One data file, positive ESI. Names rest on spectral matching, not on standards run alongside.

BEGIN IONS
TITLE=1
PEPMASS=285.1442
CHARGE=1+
138.055 1 C7H8NO2+
149.071 1
195.113 2 C10H15N2O2+ (loss of C3H6O3)
197.092 33 C9H13N2O3+ (loss of C4H8O2)
225.123 1
226.131 15 C11H18N2O3+•
239.103 2 C11H15N2O4+ (loss of C2H6O)
239.140 1
240.134 1
241.082 21 C10H13N2O5+ (loss of C3H8)
245.114 1
267.134 1 C13H19N2O4+ (loss of H2O)
270.121 16 C12H18N2O5+•
285.144 100 C13H21N2O5+ (precursor)
END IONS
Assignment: Putatively Palythene (C13H20N2O5, [M+H]+): CC=CNC1=C(OC)C(=NCC(=O)O)CC(O)(CO)C1 Could also be CCC=NC1=C(OC)C(=NCC(=O)O)CC(O)(CO)C1. Elutes at 1.3 min.

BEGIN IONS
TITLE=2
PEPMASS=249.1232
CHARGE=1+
84.960 2
107.086 2 C8H11+
119.086 2 C9H11+
121.066 2 C8H9O+
122.072 2 C8H10O+•
123.080 3
144.081 2 C10H10N+
147.081 2 C10H11O+
150.091 2 C9H12NO+ (loss of C4H5NO2)
158.097 3 C11H12N+ (loss of C2H5NO3)
162.091 3 C10H12NO+ (loss of C3H5NO2)
172.099 3 C11H12N2+•
174.092 2 C11H12NO+ (loss of C2H5NO2)
176.107 2 C11H14NO+ (loss of C2H3NO2)
186.091 2 C12H12NO+ (loss of CH5NO2)
187.123 6 C12H15N2+ (loss of CH2O3)
188.107 2 C12H14NO+ (loss of CH3NO2)
189.103 2 C11H13N2O+ (loss of C2H4O2)
190.086 2
190.123 3 C12H16NO+ (loss of CHNO2)
192.910 3
203.118 2 C12H15N2O+ (loss of CH2O2)
204.103 2 C12H14NO2+ (loss of CH3NO)
204.123 4
204.139 4
205.134 4 C12H17N2O+ (loss of CO2)
206.129 4
213.103 2 C13H13N2O+ (loss of 2 H2O)
220.134 3
221.129 2 C12H17N2O2+ (loss of CO)
231.078 2
231.113 15 C13H15N2O2+ (loss of H2O)
231.149 6
232.097 3 C13H14NO3+ (loss of NH3)
232.133 8
249.125 100 C13H17N2O3+ (precursor)
END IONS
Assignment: Ion formula C13H17N2O3+; adduct and structure open. (p = 0.97). Elutes at 1.4 min.

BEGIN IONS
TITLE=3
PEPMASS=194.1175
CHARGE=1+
134.096 35 C9H12N+ (loss of C2H4O2)
135.044 8 C8H7O2+ (loss of C3H9N)
136.076 18 C8H10NO+ (loss of C3H6O)
148.076 2
148.112 5 C10H14N+ (loss of CH2O2)
151.075 3
158.097 2
165.091 2
166.086 3
166.123 2
176.072 3
176.107 73 C11H14NO+ (loss of H2O)
181.072 2
194.117 100 C11H16NO2+ (precursor)
END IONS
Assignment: Ion formula C11H16NO2+; adduct and structure open. (p = 1.00). Elutes at 1.4 min.

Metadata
Source given for the study: environmental samples
Mass spectrometer: Q Exactive
Setting: coastal seawater pier
Treatment: xenobiotic mix spike
Storage ph: 7
Dose: 10 ng
Time: 20 h
Material: seawater extracted on PPL resin
Data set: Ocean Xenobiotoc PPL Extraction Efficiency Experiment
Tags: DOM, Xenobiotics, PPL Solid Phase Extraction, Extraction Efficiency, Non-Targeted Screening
